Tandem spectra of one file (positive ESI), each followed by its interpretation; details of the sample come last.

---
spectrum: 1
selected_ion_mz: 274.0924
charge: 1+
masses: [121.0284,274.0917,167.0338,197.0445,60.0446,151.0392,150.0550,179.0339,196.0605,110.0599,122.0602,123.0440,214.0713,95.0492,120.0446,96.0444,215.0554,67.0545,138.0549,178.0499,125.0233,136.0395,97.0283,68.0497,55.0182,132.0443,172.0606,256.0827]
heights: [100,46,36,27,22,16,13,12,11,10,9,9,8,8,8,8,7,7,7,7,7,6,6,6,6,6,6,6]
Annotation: Ion C11H16NO7+, likely [M+H-2H2O]+ of C11H19NO9; structure open. Estimated probability 0.93. Retention 6.9 min.
Annotated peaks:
  274.0917: precursor
  215.0554: C9H11O6+ loss of C2H5NO
  214.0713: C9H12NO5+ loss of C2H4O2
  197.0445: C9H9O5+ loss of C2H7NO2
  196.0605: C9H10NO4+ loss of C2H6O3
  179.0339: C9H7O4+ loss of C2H9NO3
  178.0499: C9H8NO3+ loss of C2H8O4
  172.0606: C7H10NO4+ loss of C4H6O3
  167.0338: C8H7O4+ loss of C3H9NO3
  151.0392: C8H7O3+ loss of C3H9NO4
  150.0550: C8H8NO2+ loss of C3H8O5
  138.0549: C7H8NO2+ loss of C4H8O5
  136.0395: C7H6NO2+ loss of C4H10O5
  132.0443: C8H6NO+ loss of C3H10O6
  125.0233: C6H5O3+ loss of C5H11NO4
  123.0440: C7H7O2+ loss of C4H9NO5
  122.0602: C7H8NO+ loss of C4H8O6
  121.0284: C7H5O2+ loss of C4H11NO5
  120.0446: C7H6NO+ loss of C4H10O6
  110.0599: C6H8NO+ loss of C5H8O6
  97.0283: C5H5O2+ loss of C6H11NO5
  96.0444: C5H6NO+ loss of C6H10O6
  95.0492: C6H7O+ loss of C5H9NO6
  68.0497: C4H6N+
  67.0545: C5H7+
  60.0446: C2H6NO+
  55.0182: C3H3O+
Candidates, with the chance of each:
  N-acetylneuraminate, CC(=O)NC1C(O)CC(O)(C(=O)O)OC1C(O)C(O)CO as [M+H-2H2O]+ (30%)
  5-N-Acetyl-2-deoxy-2,3-didehydro-neuraminic acid, CC(=O)NC1C(O)C=C(C(=O)O)OC1C(O)C(O)CO as [M+H-H2O]+ (21%)
  N-acetyl-2,7-anhydro-alpha-neuraminic acid, CC(=O)NC1C(O)CC2(C(=O)O)OC(C(O)CO)C1O2 as [M+H-H2O]+ (4%)
  CC(=O)NC1C2CC(O)(OC1C(O)C(O)CO)C(=O)O2 as [M+H-H2O]+ (4%)
  other (41%)

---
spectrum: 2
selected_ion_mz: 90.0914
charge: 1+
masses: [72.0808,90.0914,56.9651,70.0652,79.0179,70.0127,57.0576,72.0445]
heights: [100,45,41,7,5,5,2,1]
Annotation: Ion C4H12NO+, likely [M+H]+ of C4H11NO; structure open. Likely class: Organonitrogen compounds. Estimated probability 1.00. Retention 6.9 min.
Annotated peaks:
  90.0914: precursor
  72.0808: C4H10N+ loss of H2O
Candidates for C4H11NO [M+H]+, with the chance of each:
  Dimethylethanolamine, CN(C)CCO (50%)
  other (50%)

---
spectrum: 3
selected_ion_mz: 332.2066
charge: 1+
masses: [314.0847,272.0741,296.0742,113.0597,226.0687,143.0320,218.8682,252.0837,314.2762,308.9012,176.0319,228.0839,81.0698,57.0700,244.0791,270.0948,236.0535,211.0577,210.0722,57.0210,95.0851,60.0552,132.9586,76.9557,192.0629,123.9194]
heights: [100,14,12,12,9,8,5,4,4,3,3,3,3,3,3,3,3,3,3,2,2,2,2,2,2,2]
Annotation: No annotation. Retention 6.9 min.

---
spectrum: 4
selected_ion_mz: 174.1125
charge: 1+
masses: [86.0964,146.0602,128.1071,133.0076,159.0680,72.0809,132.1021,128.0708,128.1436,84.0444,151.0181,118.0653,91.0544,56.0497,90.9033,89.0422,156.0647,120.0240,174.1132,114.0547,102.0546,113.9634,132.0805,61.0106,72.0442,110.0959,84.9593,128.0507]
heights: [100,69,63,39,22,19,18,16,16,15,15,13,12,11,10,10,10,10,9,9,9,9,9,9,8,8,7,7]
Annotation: Ion C8H16NO3+, likely [M+H]+ of C8H15NO3; structure open. Estimated probability 0.96. Retention 7.0 min.
Annotated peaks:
  174.1132: precursor
  132.1021: C6H14NO2+ loss of C2H2O
  128.1071: C7H14NO+ loss of CH2O2
  128.0708: C6H10NO2+ loss of C2H6O
  114.0547: C5H8NO2+ loss of C3H8O
  110.0959: C7H12N+ loss of CH2O2 + H2O
  102.0546: C4H8NO2+ loss of C4H8O
  91.0544: C7H7+ loss of CH9NO3
  86.0964: C5H12N+ loss of C3H4O3
  84.0444: C4H6NO+ loss of C4H10O2
  72.0809: C4H10N+ loss of C4H6O3
  72.0442: C3H6NO+ loss of C5H10O2
  56.0497: C3H6N+ loss of C5H10O3
Candidates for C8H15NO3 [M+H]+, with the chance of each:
  N-acetyl-l-leucine, CC(=O)NC(CC(C)C)C(=O)O (42%)
  N-Acetyl-allo-isoleucine, CCC(C)C(NC(C)=O)C(=O)O (25%)
  N-acetyl-d-norleucine, CCCCC(NC(C)=O)C(=O)O (5%)
  other (28%)

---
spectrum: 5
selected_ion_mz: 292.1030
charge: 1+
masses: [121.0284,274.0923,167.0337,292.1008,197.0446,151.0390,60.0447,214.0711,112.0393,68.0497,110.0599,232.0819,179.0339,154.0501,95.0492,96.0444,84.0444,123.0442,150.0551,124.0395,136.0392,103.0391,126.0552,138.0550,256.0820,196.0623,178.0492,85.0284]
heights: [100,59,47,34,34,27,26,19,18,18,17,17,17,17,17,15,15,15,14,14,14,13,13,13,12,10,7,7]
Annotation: The ion is C11H18NO8+. Estimated probability 1.00. Retention 7.0 min.
Annotated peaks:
  292.1008: precursor
  274.0923: C11H16NO7+ loss of H2O
  256.0820: C11H14NO6+ loss of 2 H2O
  232.0819: C9H14NO6+ loss of C2H4O2
  214.0711: C9H12NO5+ loss of C2H6O3
  197.0446: C9H9O5+ loss of C2H9NO3
  179.0339: C9H7O4+ loss of C2H11NO4
  178.0492: C9H8NO3+ loss of C2H10O5
  167.0337: C8H7O4+ loss of C3H11NO4
  154.0501: C7H8NO3+ loss of C4H10O5
  151.0390: C8H7O3+ loss of C3H11NO5
  150.0551: C8H8NO2+ loss of C3H10O6
  138.0550: C7H8NO2+ loss of C4H10O6
  136.0392: C7H6NO2+ loss of C4H12O6
  126.0552: C6H8NO2+ loss of C5H10O6
  124.0395: C6H6NO2+ loss of C5H12O6
  123.0442: C7H7O2+ loss of C4H11NO6
  121.0284: C7H5O2+ loss of C4H13NO6
  112.0393: C5H6NO2+ loss of C6H12O6
  110.0599: C6H8NO+ loss of C5H10O7
  103.0391: C4H7O3+ loss of C7H11NO5
  96.0444: C5H6NO+ loss of C6H12O7
  95.0492: C6H7O+ loss of C5H11NO7
  85.0284: C4H5O2+
  84.0444: C4H6NO+
  68.0497: C4H6N+
  60.0447: C2H6NO+

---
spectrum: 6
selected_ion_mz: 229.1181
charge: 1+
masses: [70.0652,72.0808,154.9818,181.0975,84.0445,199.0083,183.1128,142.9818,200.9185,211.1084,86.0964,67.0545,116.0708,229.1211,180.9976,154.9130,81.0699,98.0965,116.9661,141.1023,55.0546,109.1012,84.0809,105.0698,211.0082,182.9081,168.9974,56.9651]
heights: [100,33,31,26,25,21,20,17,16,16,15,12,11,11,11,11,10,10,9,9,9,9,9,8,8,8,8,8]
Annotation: The ion is C10H17N2O4+. Estimated probability 0.98. Retention 7.2 min.
Annotated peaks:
  211.1084: C10H15N2O3+ loss of H2O
  183.1128: C9H15N2O2+ loss of CH2O2
  181.0975: C9H13N2O2+ loss of CH4O2
  141.1023: C7H13N2O+ loss of C3H4O3
  116.0708: C5H10NO2+ loss of C5H7NO2
  109.1012: C8H13+ loss of C2H4N2O4
  105.0698: C8H9+ loss of C2H8N2O4
  98.0965: C6H12N+ loss of C4H5NO4
  86.0964: C5H12N+ loss of C5H5NO4
  84.0809: C5H10N+ loss of C5H7NO4
  84.0445: C4H6NO+ loss of C6H11NO3
  81.0699: C6H9+ loss of C4H8N2O4
  72.0808: C4H10N+ loss of C6H7NO4
  70.0652: C4H8N+ loss of C6H9NO4
  67.0545: C5H7+ loss of C5H10N2O4
  55.0546: C4H7+ loss of C6H10N2O4

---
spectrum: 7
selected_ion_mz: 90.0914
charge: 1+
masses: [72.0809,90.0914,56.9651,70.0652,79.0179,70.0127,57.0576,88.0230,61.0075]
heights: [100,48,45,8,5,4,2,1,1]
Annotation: Ion C4H12NO+, likely [M+H]+ of C4H11NO; structure open. Estimated probability 1.00. Retention 7.3 min.
Annotated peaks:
  90.0914: precursor
  72.0809: C4H10N+ loss of H2O
Candidates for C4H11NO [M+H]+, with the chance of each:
  Dimethylethanolamine, CN(C)CCO (50%)
  other (50%)

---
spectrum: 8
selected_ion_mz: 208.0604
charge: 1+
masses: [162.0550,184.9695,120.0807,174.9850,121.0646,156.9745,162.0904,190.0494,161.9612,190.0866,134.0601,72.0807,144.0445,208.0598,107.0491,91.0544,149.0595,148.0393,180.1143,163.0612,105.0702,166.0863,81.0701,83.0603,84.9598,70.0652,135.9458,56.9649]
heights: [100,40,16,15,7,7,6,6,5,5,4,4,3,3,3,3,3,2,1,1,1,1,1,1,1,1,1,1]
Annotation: Ion C10H10NO4+, likely [M+H]+ of C10H9NO4; structure open. Estimated probability 0.97. Retention 7.3 min.
Annotated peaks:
  208.0598: precursor
  190.0494: C10H8NO3+ loss of H2O
  162.0550: C9H8NO2+ loss of CH2O2
  134.0601: C8H8NO+ loss of C2H2O3
  121.0646: C8H9O+ loss of C2HNO3
  120.0807: C8H10N+ loss of C2O4
Candidates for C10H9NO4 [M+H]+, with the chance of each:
  2-(6-hydroxy-2-oxo-1,3-dihydroindol-3-yl)acetic acid, O=C(O)CC1C(=O)Nc2cc(O)ccc21 (15%)
  2-(5-hydroxy-2-oxo-1,3-dihydroindol-3-yl)acetic acid, O=C(O)CC1C(=O)Nc2ccc(O)cc21 (in silico) (7%)
  2-(7-hydroxy-2-oxo-1,3-dihydroindol-3-yl)acetic acid, O=C(O)CC1C(=O)Nc2c(O)cccc21 (4%)
  other (74%)

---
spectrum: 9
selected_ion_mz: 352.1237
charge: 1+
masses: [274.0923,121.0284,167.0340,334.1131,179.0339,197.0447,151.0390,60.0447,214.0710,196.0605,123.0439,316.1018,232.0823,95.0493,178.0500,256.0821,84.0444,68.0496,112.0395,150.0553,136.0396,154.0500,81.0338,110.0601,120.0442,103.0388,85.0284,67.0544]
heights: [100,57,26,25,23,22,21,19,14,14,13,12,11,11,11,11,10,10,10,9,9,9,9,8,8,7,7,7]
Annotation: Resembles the [M+H]+ spectrum of Aceneuramic acid (CC(=O)NC(C(O)CC(=O)C(=O)O)C(O)C(O)C(O)CO, m/z 310.1133); the precursor differs by +C2H2O. That gives C13H21NO10 ([M+H]+). Suggests an acetyl group added. Retention 7.4 min.
Annotated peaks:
  334.1131: C13H20NO9+ loss of H2O
  316.1018: C13H18NO8+ loss of 2 H2O
  274.0923: C11H16NO7+ loss of C2H6O3
  256.0821: C11H14NO6+ loss of C2H8O4
  232.0823: C9H14NO6+ loss of C4H8O4
  214.0710: C9H12NO5+ loss of C4H10O5
  179.0339: C9H7O4+ loss of C4H15NO6
  178.0500: C9H8NO3+ loss of C4H14O7
  167.0340: C8H7O4+ loss of C5H15NO6
  154.0500: C7H8NO3+ loss of C6H14O7
  151.0390: C8H7O3+
  150.0553: C8H8NO2+
  136.0396: C7H6NO2+
  123.0439: C7H7O2+
  121.0284: C7H5O2+
  120.0442: C7H6NO+
  112.0395: C5H6NO2+
  110.0601: C6H8NO+
  103.0388: C4H7O3+
  95.0493: C6H7O+
  85.0284: C4H5O2+
  84.0444: C4H6NO+
  81.0338: C5H5O+
  68.0496: C4H6N+
  67.0544: C5H7+
  60.0447: C2H6NO+

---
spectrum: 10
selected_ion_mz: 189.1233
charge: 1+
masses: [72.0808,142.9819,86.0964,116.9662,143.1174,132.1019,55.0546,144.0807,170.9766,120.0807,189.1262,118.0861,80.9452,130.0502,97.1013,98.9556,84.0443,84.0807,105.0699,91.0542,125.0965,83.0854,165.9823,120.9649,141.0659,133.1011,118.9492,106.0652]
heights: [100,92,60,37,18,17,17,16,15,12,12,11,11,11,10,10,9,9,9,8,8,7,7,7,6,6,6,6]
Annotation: Ion C8H17N2O3+, likely [M+H]+ of C8H16N2O3; structure open. Estimated probability 0.93. Retention 7.4 min.
Annotated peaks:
  143.1174: C7H15N2O+ loss of CH2O2
  141.0659: C6H9N2O2+ loss of C2H8O
  132.1019: C6H14NO2+ loss of C2H3NO
  130.0502: C5H8NO3+ loss of C3H9N
  118.0861: C5H12NO2+ loss of C3H5NO
  106.0652: C7H8N+ loss of CH9NO3
  97.1013: C7H13+ loss of CH4N2O3
  91.0542: C7H7+ loss of CH10N2O3
  86.0964: C5H12N+ loss of C3H5NO3
  84.0807: C5H10N+ loss of C3H7NO3
  84.0443: C4H6NO+ loss of C4H11NO2
  83.0854: C6H11+ loss of C2H6N2O3
  72.0808: C4H10N+ loss of C4H7NO3
  55.0546: C4H7+ loss of C4H10N2O3

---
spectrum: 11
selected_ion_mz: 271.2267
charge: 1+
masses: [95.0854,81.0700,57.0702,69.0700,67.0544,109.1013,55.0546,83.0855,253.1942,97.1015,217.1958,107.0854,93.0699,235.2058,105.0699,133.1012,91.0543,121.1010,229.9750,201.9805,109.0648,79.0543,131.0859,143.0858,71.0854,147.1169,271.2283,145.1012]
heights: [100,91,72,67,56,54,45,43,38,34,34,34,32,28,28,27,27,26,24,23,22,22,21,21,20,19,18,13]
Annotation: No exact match. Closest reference: 8-hydroxy-8-(3-octyloxiran-2-yl)octanoic acid, CCCCCCCCC1OC1C(O)CCCCCCC(=O)O ([M+H]+ 315.2530), shifted by -44.0262 (-C2H4O). So [M+H]+ of C16H30O3. The link is tentative. Retention 7.5 min.
Annotated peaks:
  271.2283: precursor
  235.2058: C16H27O+ loss of 2 H2O
  217.1958: C16H25+ loss of 3 H2O
  133.1012: C10H13+ loss of C6H18O3
  121.1010: C9H13+ loss of C7H18O3
  109.1013: C8H13+ loss of C8H18O3
  107.0854: C8H11+ loss of C8H20O3
  105.0699: C8H9+ loss of C8H22O3
  97.1015: C7H13+ loss of C9H18O3
  95.0854: C7H11+ loss of C9H20O3
  93.0699: C7H9+ loss of C9H22O3
  83.0855: C6H11+ loss of C10H20O3
  81.0700: C6H9+ loss of C10H22O3
  71.0854: C5H11+
  69.0700: C5H9+
  67.0544: C5H7+
  57.0702: C4H9+
  55.0546: C4H7+

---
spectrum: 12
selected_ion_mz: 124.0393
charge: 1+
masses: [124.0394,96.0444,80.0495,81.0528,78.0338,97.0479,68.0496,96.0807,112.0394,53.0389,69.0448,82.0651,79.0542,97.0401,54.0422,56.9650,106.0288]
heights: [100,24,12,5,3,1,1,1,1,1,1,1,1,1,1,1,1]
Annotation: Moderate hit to nicotinic acid, O=C(O)c1cccnc1; C6H5NO2 as [M+H]+. The formula is firmer than the structure. Ambiguous: Isonicotinic acid (O=C(O)c1ccncc1) fits too. Retention 7.5 min.
Annotated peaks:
  124.0394: precursor
  96.0444: C5H6NO+ loss of CO
  80.0495: C5H6N+ loss of CO2
  78.0338: C5H4N+ loss of CH2O2
  68.0496: C4H6N+ loss of C2O2
  53.0389: C4H5+ loss of C2HNO2

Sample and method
Species: Mus musculus
Acquired on: Q Exactive
Method: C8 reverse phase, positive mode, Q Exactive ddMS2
Treatment: Trypanosoma cruzi infection
Time: 89 days post infection
Material: small intestine contents
Title: Mice GIMap Small-Intestine Positive
